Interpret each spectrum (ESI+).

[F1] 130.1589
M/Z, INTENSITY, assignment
57.0700, 7, C4H9+ loss of C4H11N
74.0962, 11, C4H12N+ loss of C4H8
88.1118, 57, C5H14N+ loss of C3H6
130.1587, 100, C8H20N+ precursor
Result: Composition C8H20N+; not identified further. Class: Organonitrogen compounds. RT = 8.5 min

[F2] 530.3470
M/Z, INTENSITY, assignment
55.0544, 4, C4H7+
57.0700, 10, C4H9+
79.0541, 5, C6H7+
81.0698, 5, C6H9+
85.0646, 12, C5H9O+
91.0541, 15, C7H7+
105.0696, 4, C8H9+
111.0803, 7, C7H11O+
127.0752, 6, C7H11O2+
133.1010, 100, C10H13+
149.0959, 23, C10H13O+
153.0910, 7, C9H13O2+
171.1013, 16, C9H15O3+
189.1119, 20, C9H17O4+
337.2012, 4, C19H29O5+
485.2892, 6, C29H41O6+ loss of C2H7N
Result: Ion C31H48NO6+, likely [M+NH4]+ of C31H44O6; structure open. Class: Benzene and substituted derivatives. RT = 8.3 min

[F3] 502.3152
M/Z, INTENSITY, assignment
55.0544, 6, 
57.0335, 4, 
57.0699, 11, 
69.0333, 5, 
69.0698, 7, 
79.0540, 7, C6H7+
81.0698, 6, 
85.0281, 5, 
85.0646, 11, C5H9O+
91.0539, 21, C7H7+
105.0695, 5, C8H9+
109.0645, 4, C7H9O+
111.0800, 10, 
127.0748, 8, 
133.1008, 100, C10H13+
149.0958, 29, C10H13O+
153.0902, 8, C9H13O2+
171.1011, 18, C9H15O3+
189.1118, 17, C9H17O4+
Result: [M+NH4]+ of C29H40O6; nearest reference CCCc1ccc(C2OC(C(O)CO)C3OC(c4ccc(CCC)cc4)OC(CCC)C3O2)cc1, or a close isomer. Compound class: Benzenoids > Benzene and substituted derivatives. RT = 8.4 min

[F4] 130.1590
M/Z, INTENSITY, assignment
57.0700, 9, C4H9+ loss of C4H11N
74.0963, 10, C4H12N+ loss of C4H8
88.1120, 65, C5H14N+ loss of C3H6
130.1589, 100, C8H20N+ precursor
Result: Composition C8H20N+; not identified further. Class: Organonitrogen compounds. RT = 8.3 min

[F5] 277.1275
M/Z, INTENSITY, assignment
68.9969, 9, C3HO2+
105.0179, 8, C3H5O4+
111.0072, 5, C5H3O3+
115.0386, 7, C5H7O3+
129.0181, 12, C5H5O4+
133.0490, 28, C5H9O4+
139.0024, 7, 
157.0492, 100, C7H9O4+
203.0912, 9, C9H15O5+ loss of C3H6O2
Result: Triethyl citrate, C12H20O7, [M+H]+, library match (level 2). SMILES C(C)OC(=O)CC(O)(CC(=O)OCC)C(=O)OCC. Belongs to Organic acids and derivatives > Carboxylic acids and derivatives. RT = 8.4 min

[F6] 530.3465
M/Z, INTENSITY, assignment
57.0700, 9, C4H9+
69.0333, 4, C4H5O+
69.0697, 6, C5H9+
79.0540, 5, C6H7+
81.0696, 4, C6H9+
85.0645, 12, C5H9O+
91.0539, 17, C7H7+
111.0800, 7, C7H11O+
127.0750, 7, C7H11O2+
133.1008, 100, C10H13+
149.0956, 24, C10H13O+
153.0904, 6, C9H13O2+
171.1010, 18, C9H15O3+
189.1116, 22, C9H17O4+
337.1993, 5, 
485.2883, 6, C29H41O6+ loss of C2H7N
Result: Ion C31H48NO6+, likely [M+NH4]+ of C31H44O6; structure open. Class: Benzene and substituted derivatives. RT = 8.5 min

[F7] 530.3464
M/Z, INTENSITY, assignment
57.0336, 4, C3H5O+
57.0699, 10, C4H9+
69.0333, 4, C4H5O+
69.0697, 5, C5H9+
79.0538, 4, C6H7+
81.0697, 4, C6H9+
85.0282, 5, C4H5O2+
85.0645, 11, C5H9O+
91.0540, 15, C7H7+
111.0803, 7, C7H11O+
127.0748, 6, C7H11O2+
133.1008, 100, C10H13+
149.0958, 24, C10H13O+
153.0905, 5, C9H13O2+
171.1010, 16, C9H15O3+
189.1117, 20, C9H17O4+
337.2001, 5, C19H29O5+
485.2882, 6, C29H41O6+ loss of C2H7N
Result: Ion C31H48NO6+, likely [M+NH4]+ of C31H44O6; structure open. Class: Benzene and substituted derivatives. RT = 8.4 min

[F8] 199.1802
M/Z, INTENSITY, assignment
55.0544, 11, C4H7+
72.0440, 8, C3H6NO+
74.0962, 100, C4H12N+
100.0754, 35, C5H10NO+ loss of C6H13N
199.1795, 29, C11H23N2O+ precursor
Result: Ion C11H23N2O+, likely [M+H]+ of C11H22N2O; structure open. Class: Organic carbonic acids and derivatives. RT = 8.4 min.
Ranked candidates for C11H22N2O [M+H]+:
3-cyclohexyl-1,1-diethylurea, CCN(CC)C(=O)NC1CCCCC1 (20%)
none of these (80%)

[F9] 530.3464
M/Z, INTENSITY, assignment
57.0699, 6, C4H9+
79.0540, 4, C6H7+
81.0697, 5, C6H9+
85.0645, 10, C5H9O+
91.0540, 16, C7H7+
111.0799, 6, C7H11O+
127.0750, 9, C7H11O2+
133.1008, 100, C10H13+
149.0957, 24, C10H13O+
153.0906, 8, C9H13O2+
171.1011, 17, C9H15O3+
189.1117, 25, C9H17O4+
337.1991, 5, 
485.2886, 5, C29H41O6+ loss of C2H7N
Result: Ion C31H48NO6+, likely [M+NH4]+ of C31H44O6; structure open. Class: Benzene and substituted derivatives. RT = 8.4 min

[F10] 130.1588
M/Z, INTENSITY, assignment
57.0700, 8, C4H9+ loss of C4H11N
74.0962, 11, C4H12N+ loss of C4H8
86.0961, 2, C5H12N+ loss of C3H8
88.1118, 54, C5H14N+ loss of C3H6
130.1587, 100, C8H20N+ precursor
Result: Composition C8H20N+; not identified further. Class: Organonitrogen compounds. RT = 8.5 min

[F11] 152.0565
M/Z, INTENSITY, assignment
79.0445, 3, 
97.0094, 4, 
110.0345, 11, C4H4N3O+ loss of CH2N2
135.0299, 8, C5H3N4O+ loss of NH3
152.0564, 100, C5H6N5O+ precursor
Result: Composition C5H6N5O+; not identified further. RT = 8.4 min

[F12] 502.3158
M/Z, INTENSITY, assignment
55.0545, 4, 
57.0337, 5, 
57.0700, 10, 
69.0334, 5, 
69.0698, 5, 
79.0542, 6, C6H7+
81.0697, 8, 
85.0283, 5, 
85.0647, 13, C5H9O+
91.0541, 20, C7H7+
93.0698, 5, 
105.0698, 6, C8H9+
111.0803, 8, 
127.0752, 8, 
133.1010, 100, C10H13+
149.0960, 28, C10H13O+
153.0907, 9, C9H13O2+
171.1014, 17, C9H15O3+
189.1120, 16, C9H17O4+
Result: Level 3: C29H40O6 | [M+NH4]+ | CCCc1ccc(C2OC(C(O)CO)C3OC(c4ccc(CCC)cc4)OC(CCC)C3O2)cc1 or isomer. Compound class: Benzenoids / Benzene and substituted derivatives. RT = 8.3 min

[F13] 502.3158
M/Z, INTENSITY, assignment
55.0544, 5, 
57.0337, 4, 
57.0700, 11, 
69.0335, 5, 
69.0699, 5, 
79.0540, 7, C6H7+
81.0698, 6, 
85.0283, 6, 
85.0646, 11, C5H9O+
91.0541, 23, C7H7+
109.0646, 5, C7H9O+
111.0803, 9, 
127.0750, 8, 
133.1010, 100, C10H13+
149.0959, 30, C10H13O+
153.0911, 7, C9H13O2+
171.1012, 17, C9H15O3+
189.1118, 18, C9H17O4+
Result: [M+NH4]+ of C29H40O6; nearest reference CCCc1ccc(C2OC(C(O)CO)C3OC(c4ccc(CCC)cc4)OC(CCC)C3O2)cc1, or a close isomer. Class: Benzene and substituted derivatives. RT = 8.3 min

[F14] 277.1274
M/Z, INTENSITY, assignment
68.9968, 9, C3HO2+
105.0178, 10, C3H5O4+
115.0385, 9, C5H7O3+
129.0180, 13, C5H5O4+
133.0491, 28, C5H9O4+
139.0023, 11, 
157.0491, 100, C7H9O4+
203.0903, 11, 
Result: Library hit: Triethyl citrate; C12H20O7; [M+H]+; CCOC(=O)CC(O)(CC(=O)OCC)C(=O)OCC. No standard was run, so an isomer is possible. (Carboxylic acids and derivatives). RT = 8.4 min

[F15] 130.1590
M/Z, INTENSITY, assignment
57.0700, 7, C4H9+ loss of C4H11N
74.0963, 10, C4H12N+ loss of C4H8
86.0962, 2, C5H12N+ loss of C3H8
88.1118, 61, C5H14N+ loss of C3H6
130.1587, 100, C8H20N+ precursor
Result: Composition C8H20N+; not identified further. Class: Organonitrogen compounds. RT = 8.3 min

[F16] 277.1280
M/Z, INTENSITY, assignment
68.9969, 6, C3HO2+
105.0182, 10, C3H5O4+
111.0075, 7, C5H3O3+
129.0180, 11, C5H5O4+
133.0494, 28, C5H9O4+
139.0023, 8, 
157.0493, 100, C7H9O4+
203.0914, 4, C9H15O5+ loss of C3H6O2
Result: Putatively Triethyl citrate (C12H20O7, [M+H]+): CCOC(=O)CC(O)(CC(=O)OCC)C(=O)OCC. (Carboxylic acids and derivatives). RT = 8.3 min

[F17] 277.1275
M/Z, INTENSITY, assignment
68.9970, 9, C3HO2+
105.0178, 8, C3H5O4+
111.0073, 4, C5H3O3+
115.0388, 6, C5H7O3+
129.0177, 11, C5H5O4+
133.0493, 26, C5H9O4+
139.0021, 6, 
157.0493, 100, C7H9O4+
203.0905, 11, 
Result: Triethyl citrate, C12H20O7, [M+H]+, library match (level 2). SMILES CCOC(=O)CC(O)(CC(=O)OCC)C(=O)OCC. Belongs to Organic acids and derivatives > Carboxylic acids and derivatives. RT = 8.5 min

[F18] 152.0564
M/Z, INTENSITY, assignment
88.0038, 3, 
110.0347, 14, C4H4N3O+ loss of CH2N2
128.0451, 5, 
134.0595, 4, 
135.0298, 13, C5H3N4O+ loss of NH3
152.0563, 100, C5H6N5O+ precursor
Result: Composition C5H6N5O+; not identified further. RT = 8.5 min

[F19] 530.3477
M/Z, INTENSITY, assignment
57.0700, 9, C4H9+
69.0698, 5, C5H9+
79.0541, 5, C6H7+
81.0698, 6, C6H9+
85.0646, 11, C5H9O+
91.0540, 19, C7H7+
111.0802, 5, C7H11O+
127.0751, 7, C7H11O2+
133.1009, 100, C10H13+
147.0801, 5, C10H11O+
149.0958, 25, C10H13O+
153.0907, 7, C9H13O2+
171.1011, 18, C9H15O3+
189.1116, 24, C9H17O4+
337.1992, 5, 
485.2873, 6, 
Result: Ion C31H48NO6+, likely [M+NH4]+ of C31H44O6; structure open. Class: Benzene and substituted derivatives. RT = 8.3 min

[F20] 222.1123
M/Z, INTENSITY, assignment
57.0854, 6, 
58.0653, 52, C3H8N+
59.0731, 6, 
91.0540, 42, C7H7+
107.0490, 7, C7H7O+
111.9681, 10, 
118.0406, 18, C8H6O+•
119.0488, 39, C8H7O+
126.8391, 8, 
135.0438, 38, C8H7O2+ loss of C4H9NO
163.0389, 19, C9H7O3+ loss of C3H9N
178.1221, 27, C11H16NO+ loss of CO2
222.1121, 100, C12H16NO3+ precursor
Result: Composition C12H16NO3+; not identified further. RT = 8.3 min

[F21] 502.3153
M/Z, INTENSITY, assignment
57.0336, 5, 
57.0700, 9, 
69.0334, 5, 
69.0697, 5, 
79.0538, 7, C6H7+
81.0696, 6, 
85.0282, 5, 
85.0646, 11, C5H9O+
91.0540, 23, C7H7+
105.0696, 5, C8H9+
109.0646, 5, C7H9O+
111.0803, 11, 
127.0751, 8, 
133.1008, 100, C10H13+
149.0957, 31, C10H13O+
153.0908, 9, C9H13O2+
171.1011, 17, C9H15O3+
189.1113, 14, 
Result: [M+NH4]+ of C29H40O6; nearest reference CCCc1ccc(C2OC(C(O)CO)C3OC(c4ccc(CCC)cc4)OC(CCC)C3O2)cc1, or a close isomer. Belongs to Benzene and substituted derivatives. RT = 8.4 min

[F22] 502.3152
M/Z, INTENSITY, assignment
55.0543, 5, 
57.0699, 10, 
69.0333, 5, 
69.0698, 5, 
79.0539, 6, C6H7+
81.0696, 7, 
85.0280, 4, 
85.0645, 11, C5H9O+
91.0539, 20, C7H7+
93.0695, 4, 
105.0696, 4, C8H9+
109.0644, 4, C7H9O+
111.0801, 10, 
127.0750, 8, 
133.1008, 100, C10H13+
149.0957, 29, C10H13O+
153.0905, 8, C9H13O2+
171.1010, 14, C9H15O3+
189.1115, 17, C9H17O4+
Result: [M+NH4]+ of C29H40O6; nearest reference CCCc1ccc(C2OC(C(O)CO)C3OC(c4ccc(CCC)cc4)OC(CCC)C3O2)cc1, or a close isomer. Class: Benzenoids > Benzene and substituted derivatives. RT = 8.5 min

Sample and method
Source: Mus musculus
MS platform: Q Exactive
Study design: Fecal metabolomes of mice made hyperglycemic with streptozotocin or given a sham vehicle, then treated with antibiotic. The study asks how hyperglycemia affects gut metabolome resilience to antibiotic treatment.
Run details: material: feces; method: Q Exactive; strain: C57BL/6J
Dataset: Hyperglycemic Gut Antibiotic Resilience
